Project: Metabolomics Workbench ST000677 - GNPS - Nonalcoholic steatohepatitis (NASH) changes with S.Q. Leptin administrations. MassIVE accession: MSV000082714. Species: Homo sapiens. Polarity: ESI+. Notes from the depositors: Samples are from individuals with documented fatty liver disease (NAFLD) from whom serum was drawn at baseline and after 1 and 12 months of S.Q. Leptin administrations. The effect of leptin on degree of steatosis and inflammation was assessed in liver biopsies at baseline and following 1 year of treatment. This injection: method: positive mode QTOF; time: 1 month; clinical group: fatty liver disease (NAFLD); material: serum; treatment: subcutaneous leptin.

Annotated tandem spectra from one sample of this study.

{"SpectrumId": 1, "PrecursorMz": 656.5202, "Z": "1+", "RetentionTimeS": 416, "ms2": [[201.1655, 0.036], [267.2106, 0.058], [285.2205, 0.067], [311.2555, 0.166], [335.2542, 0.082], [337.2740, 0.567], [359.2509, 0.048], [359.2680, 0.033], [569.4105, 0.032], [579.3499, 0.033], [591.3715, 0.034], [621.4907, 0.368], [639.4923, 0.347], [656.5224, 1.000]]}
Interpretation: DG 38:7, C41H66O5, [M+NH4]+; diacylglycerol by its class-specific fragments.
Annotated peaks: 267.2106 C20H27+ | 285.2205 C20H29O+ | 337.2740 C21H37O3+ | 621.4907 C41H65O4+ loss of H2O + NH3 | 656.5224 C41H70NO5+ (precursor)

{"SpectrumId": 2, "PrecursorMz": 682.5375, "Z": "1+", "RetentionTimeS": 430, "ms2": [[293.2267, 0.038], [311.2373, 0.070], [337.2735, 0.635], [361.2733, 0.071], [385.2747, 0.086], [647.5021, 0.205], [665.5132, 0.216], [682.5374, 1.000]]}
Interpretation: [M+NH4]+ of DG 40:8, C43H68O5 (rule-based lipid annotation). Sum composition; the individual chains are not resolved.
Annotated peaks: 293.2267 C22H29+ | 311.2373 C22H31O+ | 337.2735 C21H37O3+ | 361.2733 C23H37O3+ | 385.2747 C25H37O3+ | 647.5021 C43H67O4+ loss of H2O + NH3 | 665.5132 C43H69O5+ loss of NH3 | 682.5374 C43H72NO5+ (precursor)

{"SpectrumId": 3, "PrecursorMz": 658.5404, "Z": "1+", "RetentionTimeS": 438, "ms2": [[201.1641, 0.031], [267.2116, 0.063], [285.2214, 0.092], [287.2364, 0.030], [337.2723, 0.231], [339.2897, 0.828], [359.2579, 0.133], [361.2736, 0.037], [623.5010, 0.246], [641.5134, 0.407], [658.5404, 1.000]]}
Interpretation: Head-group and chain ions give diacylglycerol: DG 18:1_20:5, C41H68O5, [M+NH4]+.
Annotated peaks: 267.2116 C20H27+ | 285.2214 C20H29O+ | 337.2723 C21H37O3+ | 339.2897 C21H39O3+ | 359.2579 C23H35O3+ | 361.2736 C23H37O3+ | 623.5010 C41H67O4+ loss of H2O + NH3 | 641.5134 C41H69O5+ loss of NH3 | 658.5404 C41H72NO5+ (precursor)

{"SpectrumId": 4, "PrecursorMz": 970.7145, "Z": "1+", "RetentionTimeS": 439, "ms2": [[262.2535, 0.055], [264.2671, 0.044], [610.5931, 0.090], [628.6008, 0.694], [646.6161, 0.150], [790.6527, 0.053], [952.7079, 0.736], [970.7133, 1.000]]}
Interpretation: C54H100NO13+; most likely C54H99NO13 as [M+H]+. No structure assigned. Class: Sphingolipids. Estimated probability 0.99.
Annotated peaks: 262.2535 C18H32N+ | 264.2671 C18H34N+ | 610.5931 C42H76NO+ | 628.6008 C42H78NO2+ | 646.6161 C42H80NO3+ | 952.7079 C54H98NO12+ loss of H2O | 970.7133 C54H100NO13+ (precursor)

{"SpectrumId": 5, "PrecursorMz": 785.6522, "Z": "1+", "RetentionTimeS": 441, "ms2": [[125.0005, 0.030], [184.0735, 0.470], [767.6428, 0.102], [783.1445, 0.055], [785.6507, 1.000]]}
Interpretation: Lipid: SM 40:2;O2 (C45H89N2O6P, [M+H]+). Only the total of carbons and double bonds is known.
Annotated peaks: 125.0005 C2H6O4P+ | 184.0735 C5H15NO4P+ | 767.6428 C45H88N2O5P+ loss of H2O | 785.6507 C45H90N2O6P+ (precursor)

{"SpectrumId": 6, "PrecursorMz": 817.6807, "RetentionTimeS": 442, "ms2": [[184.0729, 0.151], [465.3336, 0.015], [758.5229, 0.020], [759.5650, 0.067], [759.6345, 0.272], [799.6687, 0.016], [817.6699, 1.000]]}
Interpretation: Not annotated.

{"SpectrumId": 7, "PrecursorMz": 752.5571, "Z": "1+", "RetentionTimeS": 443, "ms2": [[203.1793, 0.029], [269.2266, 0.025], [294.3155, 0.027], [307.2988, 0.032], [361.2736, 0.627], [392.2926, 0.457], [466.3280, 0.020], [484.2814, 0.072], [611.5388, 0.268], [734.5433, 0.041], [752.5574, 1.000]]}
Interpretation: [M+H]+ of PE O-38:5, C43H78NO7P. Estimated probability 0.99.
Annotated peaks: 203.1793 C15H23+ | 294.3155 C20H40N+ | 307.2988 C21H39O+ | 361.2736 C23H37O3+ | 484.2814 C25H43NO6P+ | 611.5388 C41H71O3+ loss of C2H8NO4P | 752.5574 C43H79NO7P+ (precursor)

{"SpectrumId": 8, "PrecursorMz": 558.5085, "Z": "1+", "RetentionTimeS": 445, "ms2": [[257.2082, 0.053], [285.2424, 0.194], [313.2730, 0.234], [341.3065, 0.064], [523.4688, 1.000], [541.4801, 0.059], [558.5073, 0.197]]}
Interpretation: [M+NH4]+ of DG 14:0_16:0, C33H64O5 (rule-based lipid annotation). Branching and the place of the chain on the backbone are not determined.
Annotated peaks: 285.2424 C17H33O3+ | 313.2730 C19H37O3+ | 341.3065 C21H41O3+ | 523.4688 C33H63O4+ loss of H2O + NH3 | 541.4801 C33H65O5+ loss of NH3 | 558.5073 C33H68NO5+ (precursor)

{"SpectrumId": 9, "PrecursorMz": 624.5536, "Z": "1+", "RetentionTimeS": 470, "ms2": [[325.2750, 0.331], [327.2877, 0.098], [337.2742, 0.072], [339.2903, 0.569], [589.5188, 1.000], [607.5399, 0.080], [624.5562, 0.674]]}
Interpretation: [M+NH4]+ of DG 17:1_18:1, C38H70O5 (rule-based lipid annotation).
Annotated peaks: 325.2750 C20H37O3+ | 327.2877 C20H39O3+ | 337.2742 C21H37O3+ | 339.2903 C21H39O3+ | 589.5188 C38H69O4+ loss of H2O + NH3 | 624.5562 C38H74NO5+ (precursor)

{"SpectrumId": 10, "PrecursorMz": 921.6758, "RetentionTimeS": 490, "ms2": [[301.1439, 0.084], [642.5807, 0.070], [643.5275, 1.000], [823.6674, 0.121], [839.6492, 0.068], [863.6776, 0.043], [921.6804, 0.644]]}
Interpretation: Not annotated.

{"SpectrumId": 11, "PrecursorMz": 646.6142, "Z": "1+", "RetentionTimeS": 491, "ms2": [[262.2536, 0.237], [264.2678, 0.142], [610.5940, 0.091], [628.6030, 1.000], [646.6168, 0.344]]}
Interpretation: The ion is C42H80NO3+. Class: Sphingolipids. Estimated probability 0.99.
Annotated peaks: 262.2536 C18H32N+ | 264.2678 C18H34N+ | 610.5940 C42H76NO+ loss of 2 H2O | 628.6030 C42H78NO2+ loss of H2O | 646.6168 C42H80NO3+ (precursor)

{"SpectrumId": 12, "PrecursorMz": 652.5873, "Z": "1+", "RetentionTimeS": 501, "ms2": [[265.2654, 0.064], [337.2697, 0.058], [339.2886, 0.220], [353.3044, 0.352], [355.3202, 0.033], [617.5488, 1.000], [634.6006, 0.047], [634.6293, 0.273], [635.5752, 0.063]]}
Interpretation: DG 18:1_19:1, C40H74O5, [M+NH4]+; diacylglycerol by its class-specific fragments.
Annotated peaks: 339.2886 C21H39O3+ | 353.3044 C22H41O3+ | 617.5488 C40H73O4+ loss of H2O + NH3

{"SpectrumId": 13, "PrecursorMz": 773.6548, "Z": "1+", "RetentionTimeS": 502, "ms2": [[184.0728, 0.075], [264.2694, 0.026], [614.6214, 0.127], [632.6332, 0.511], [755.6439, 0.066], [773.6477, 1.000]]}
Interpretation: The ion is C44H90N2O6P+. Class: Organic phosphoric acids and derivatives. Estimated probability 1.00.
Annotated peaks: 184.0728 C5H15NO4P+ | 264.2694 C18H34N+ | 614.6214 C42H80NO+ loss of C2H10NO5P | 632.6332 C42H82NO2+ loss of C2H8NO4P | 755.6439 C44H88N2O5P+ loss of H2O | 773.6477 C44H90N2O6P+ (precursor)

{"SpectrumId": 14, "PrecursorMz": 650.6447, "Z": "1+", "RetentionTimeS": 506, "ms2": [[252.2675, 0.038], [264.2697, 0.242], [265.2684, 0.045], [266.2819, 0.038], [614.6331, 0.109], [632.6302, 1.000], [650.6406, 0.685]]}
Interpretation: C42H84NO3+; most likely C42H83NO3 as [M+H]+. No structure assigned. Class: Sphingolipids. Estimated probability 0.96.
Annotated peaks: 264.2697 C18H34N+ | 632.6302 C42H82NO2+ loss of H2O | 650.6406 C42H84NO3+ (precursor)

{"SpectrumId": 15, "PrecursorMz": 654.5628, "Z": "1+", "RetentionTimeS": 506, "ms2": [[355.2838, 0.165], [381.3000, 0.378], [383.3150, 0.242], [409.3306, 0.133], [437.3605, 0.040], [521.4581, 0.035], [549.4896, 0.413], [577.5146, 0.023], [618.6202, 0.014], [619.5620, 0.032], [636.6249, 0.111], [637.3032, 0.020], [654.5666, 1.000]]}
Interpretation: Level 3: TG 36:1 | C39H72O6 | [M+NH4]+.
Annotated peaks: 355.2838 C21H39O4+ | 381.3000 C23H41O4+ | 383.3150 C23H43O4+ | 409.3306 C25H45O4+ | 437.3605 C27H49O4+ | 521.4581 C33H61O4+ loss of C6H15NO2 | 549.4896 C35H65O4+ loss of C4H11NO2 | 654.5666 C39H76NO6+ (precursor)

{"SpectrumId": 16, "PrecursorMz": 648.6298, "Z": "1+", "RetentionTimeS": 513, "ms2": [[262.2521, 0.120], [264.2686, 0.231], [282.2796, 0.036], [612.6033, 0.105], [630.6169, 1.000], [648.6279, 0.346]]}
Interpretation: The ion is C42H82NO3+. Class: Sphingolipids. Estimated probability 1.00.
Annotated peaks: 262.2521 C18H32N+ | 264.2686 C18H34N+ | 630.6169 C42H80NO2+ loss of H2O | 648.6279 C42H82NO3+ (precursor)

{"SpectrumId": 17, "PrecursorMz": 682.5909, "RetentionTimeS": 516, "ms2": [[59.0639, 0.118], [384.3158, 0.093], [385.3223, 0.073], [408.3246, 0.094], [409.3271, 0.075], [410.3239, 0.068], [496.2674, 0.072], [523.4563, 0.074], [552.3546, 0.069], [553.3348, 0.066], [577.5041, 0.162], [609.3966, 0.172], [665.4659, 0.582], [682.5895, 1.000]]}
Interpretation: Not annotated.

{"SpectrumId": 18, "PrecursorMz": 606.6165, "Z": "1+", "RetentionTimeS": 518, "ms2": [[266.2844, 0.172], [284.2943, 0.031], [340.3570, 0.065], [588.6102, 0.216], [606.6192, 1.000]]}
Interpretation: The ion is C40H80NO2+. Class: Sphingolipids. Estimated probability 1.00.
Candidates for C40H79NO2 [M+H]+, with the chance of each: N-[(E,2S,3R)-3-hydroxyoctadec-4-en-2-yl]docosanamide, CCCCCCCCCCCCCC=CC(O)C(C)NC(=O)CCCCCCCCCCCCCCCCCCCCC 0.43 | CCCCCCCCCCCCCC=CC(O)CCNC(=O)CCCCCCCCCCCCCCCCCCCCC (in silico) 0.03 | CCCCCCCCCCCCCC=CCC(CO)NC(=O)CCCCCCCCCCCCCCCCCCCCC (in silico) 0.03 | not listed 0.51
Annotated peaks: 266.2844 C18H36N+ | 284.2943 C18H38NO+ | 340.3570 C22H46NO+ | 588.6102 C40H78NO+ loss of H2O | 606.6192 C40H80NO2+ (precursor)

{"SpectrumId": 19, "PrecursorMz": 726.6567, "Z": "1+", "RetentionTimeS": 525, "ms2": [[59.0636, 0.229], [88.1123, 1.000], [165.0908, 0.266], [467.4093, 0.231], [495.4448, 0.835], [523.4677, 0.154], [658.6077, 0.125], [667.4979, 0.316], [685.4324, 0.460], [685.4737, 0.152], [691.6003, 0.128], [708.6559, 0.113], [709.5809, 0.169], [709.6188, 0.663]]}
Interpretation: Formula only (level 4): ion C44H88NO6+; adduct uncertain.
Annotated peaks: 88.1123 C5H14N+ | 165.0908 C10H13O2+ | 467.4093 C29H55O4+

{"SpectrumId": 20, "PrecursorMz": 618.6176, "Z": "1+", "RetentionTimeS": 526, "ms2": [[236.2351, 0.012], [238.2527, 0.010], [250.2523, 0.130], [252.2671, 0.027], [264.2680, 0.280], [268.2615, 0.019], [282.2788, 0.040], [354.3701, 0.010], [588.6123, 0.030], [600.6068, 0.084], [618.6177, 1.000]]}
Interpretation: The ion is C41H80NO2+. Class: Sphingolipids. Estimated probability 1.00.
Annotated peaks: 250.2523 C17H32N+ | 252.2671 C17H34N+ | 264.2680 C18H34N+ | 282.2788 C18H36NO+ | 600.6068 C41H78NO+ loss of H2O | 618.6177 C41H80NO2+ (precursor)

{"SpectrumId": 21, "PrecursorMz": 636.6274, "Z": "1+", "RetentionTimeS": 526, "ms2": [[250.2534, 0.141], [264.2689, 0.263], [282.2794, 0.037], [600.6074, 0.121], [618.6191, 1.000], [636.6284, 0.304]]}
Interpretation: C41H82NO3+; most likely C41H81NO3 as [M+H]+. No structure assigned. Class: Sphingolipids. Estimated probability 0.99.
Annotated peaks: 250.2534 C17H32N+ | 264.2689 C18H34N+ | 600.6074 C41H78NO+ loss of 2 H2O | 618.6191 C41H80NO2+ loss of H2O | 636.6284 C41H82NO3+ (precursor)

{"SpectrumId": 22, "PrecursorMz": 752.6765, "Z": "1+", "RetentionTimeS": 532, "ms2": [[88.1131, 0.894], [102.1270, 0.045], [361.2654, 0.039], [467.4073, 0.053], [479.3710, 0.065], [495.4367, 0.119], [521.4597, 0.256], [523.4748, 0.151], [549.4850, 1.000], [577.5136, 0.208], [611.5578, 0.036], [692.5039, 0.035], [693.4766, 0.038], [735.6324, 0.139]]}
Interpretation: The ion is C46H90NO6+. Class: Glycerolipids. Estimated probability 0.91.
Annotated peaks: 467.4073 C29H55O4+ | 521.4597 C33H61O4+ | 523.4748 C33H63O4+ | 549.4850 C35H65O4+

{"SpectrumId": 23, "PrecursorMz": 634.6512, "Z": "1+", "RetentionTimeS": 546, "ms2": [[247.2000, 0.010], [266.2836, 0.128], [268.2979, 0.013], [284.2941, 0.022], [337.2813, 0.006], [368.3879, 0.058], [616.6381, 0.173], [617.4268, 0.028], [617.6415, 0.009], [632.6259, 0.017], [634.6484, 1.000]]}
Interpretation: The ion is C42H84NO2+. Estimated probability 1.00.
Annotated peaks: 266.2836 C18H36N+ | 284.2941 C18H38NO+ | 368.3879 C24H50NO+ | 616.6381 C42H82NO+ loss of H2O | 634.6484 C42H84NO2+ (precursor)

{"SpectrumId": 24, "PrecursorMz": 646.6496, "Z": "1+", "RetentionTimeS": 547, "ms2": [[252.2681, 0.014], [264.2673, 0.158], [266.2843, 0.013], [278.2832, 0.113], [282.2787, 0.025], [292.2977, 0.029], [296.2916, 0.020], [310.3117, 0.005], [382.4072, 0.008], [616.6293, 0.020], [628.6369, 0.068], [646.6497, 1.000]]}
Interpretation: The ion is C43H84NO2+. Class: Sphingolipids. Estimated probability 0.99.
Annotated peaks: 252.2681 C17H34N+ | 264.2673 C18H34N+ | 266.2843 C18H36N+ | 278.2832 C19H36N+ | 282.2787 C18H36NO+ | 628.6369 C43H82NO+ loss of H2O | 646.6497 C43H84NO2+ (precursor)

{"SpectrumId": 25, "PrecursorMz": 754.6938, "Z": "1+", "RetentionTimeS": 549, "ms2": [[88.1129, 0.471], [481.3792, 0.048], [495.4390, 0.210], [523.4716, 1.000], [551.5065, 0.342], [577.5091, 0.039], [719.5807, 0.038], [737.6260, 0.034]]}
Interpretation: The ion is C46H92NO6+. Class: Glycerolipids. Estimated probability 0.98.
Annotated peaks: 495.4390 C31H59O4+ | 523.4716 C33H63O4+ | 551.5065 C35H67O4+

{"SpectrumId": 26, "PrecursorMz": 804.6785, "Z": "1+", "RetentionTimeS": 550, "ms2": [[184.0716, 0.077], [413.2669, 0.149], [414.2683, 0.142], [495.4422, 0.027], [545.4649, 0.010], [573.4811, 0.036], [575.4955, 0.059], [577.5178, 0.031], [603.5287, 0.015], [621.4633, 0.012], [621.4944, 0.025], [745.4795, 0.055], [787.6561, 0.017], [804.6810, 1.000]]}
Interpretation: ether phosphatidylcholine; PC O-38:0; C46H94NO7P; [M+H]+.
Annotated peaks: 495.4422 C31H59O4+ | 787.6561 C46H92O7P+ loss of NH3 | 804.6810 C46H95NO7P+ (precursor)

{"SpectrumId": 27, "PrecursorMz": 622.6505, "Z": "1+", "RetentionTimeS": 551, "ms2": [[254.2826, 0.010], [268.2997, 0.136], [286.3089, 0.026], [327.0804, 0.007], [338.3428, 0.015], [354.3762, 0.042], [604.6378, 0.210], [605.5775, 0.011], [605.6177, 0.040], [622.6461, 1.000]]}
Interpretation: C41H84NO2+; most likely C41H83NO2 as [M+H]+. No structure assigned. Class: Fatty Acyls. Estimated probability 0.97.
Candidates for C41H83NO2 [M+H]+, with the chance of each: CCCCCCCCCCCCCCCCCCCCCCC(=O)NC(C)C(O)CCCCCCCCCCCCCCC (in silico) 0.19 | not listed 0.81
Annotated peaks: 254.2826 C17H36N+ | 268.2997 C18H38N+ | 286.3089 C18H40NO+ | 338.3428 C22H44NO+ | 604.6378 C41H82NO+ loss of H2O | 622.6461 C41H84NO2+ (precursor)

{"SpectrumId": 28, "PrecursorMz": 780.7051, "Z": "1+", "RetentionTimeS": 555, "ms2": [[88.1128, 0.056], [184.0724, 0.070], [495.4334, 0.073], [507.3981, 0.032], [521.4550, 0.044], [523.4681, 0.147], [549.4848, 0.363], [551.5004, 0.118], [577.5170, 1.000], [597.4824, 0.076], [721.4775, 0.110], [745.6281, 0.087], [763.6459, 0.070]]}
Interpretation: Tentative composition C48H94NO6+.
Annotated peaks: 521.4550 C33H61O4+ | 549.4848 C35H65O4+ | 551.5004 C35H67O4+ | 577.5170 C37H69O4+

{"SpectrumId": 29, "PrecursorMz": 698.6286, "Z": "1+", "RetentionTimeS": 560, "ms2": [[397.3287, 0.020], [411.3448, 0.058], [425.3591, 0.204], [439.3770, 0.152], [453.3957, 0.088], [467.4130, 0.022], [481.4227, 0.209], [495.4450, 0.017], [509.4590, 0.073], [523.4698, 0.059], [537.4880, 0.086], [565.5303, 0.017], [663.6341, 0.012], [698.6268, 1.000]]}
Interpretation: Level 3: TG 39:0 | C42H80O6 | [M+NH4]+.
Annotated peaks: 397.3287 C24H45O4+ | 411.3448 C25H47O4+ | 439.3770 C27H51O4+ | 453.3957 C28H53O4+ | 481.4227 C30H57O4+ | 509.4590 C32H61O4+ loss of C10H23NO2 | 523.4698 C33H63O4+ loss of C9H21NO2 | 537.4880 C34H65O4+ loss of C8H19NO2 | 698.6268 C42H84NO6+ (precursor)

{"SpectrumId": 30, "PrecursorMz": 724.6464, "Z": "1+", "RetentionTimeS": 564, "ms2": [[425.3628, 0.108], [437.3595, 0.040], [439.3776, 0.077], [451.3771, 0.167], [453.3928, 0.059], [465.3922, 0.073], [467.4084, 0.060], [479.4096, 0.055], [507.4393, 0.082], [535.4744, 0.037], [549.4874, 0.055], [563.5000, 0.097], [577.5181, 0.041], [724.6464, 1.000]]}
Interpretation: triacylglycerol; TG 41:1; C44H82O6; [M+NH4]+. Sum composition; the individual chains are not resolved.
Annotated peaks: 425.3628 C26H49O4+ | 439.3776 C27H51O4+ | 451.3771 C28H51O4+ | 453.3928 C28H53O4+ | 465.3922 C29H53O4+ | 467.4084 C29H55O4+ | 479.4096 C30H55O4+ | 507.4393 C32H59O4+ | 535.4744 C34H63O4+ loss of C10H23NO2 | 549.4874 C35H65O4+ loss of C9H21NO2 | 563.5000 C36H67O4+ loss of C8H19NO2 | 577.5181 C37H69O4+ loss of C7H17NO2 | 724.6464 C44H86NO6+ (precursor)
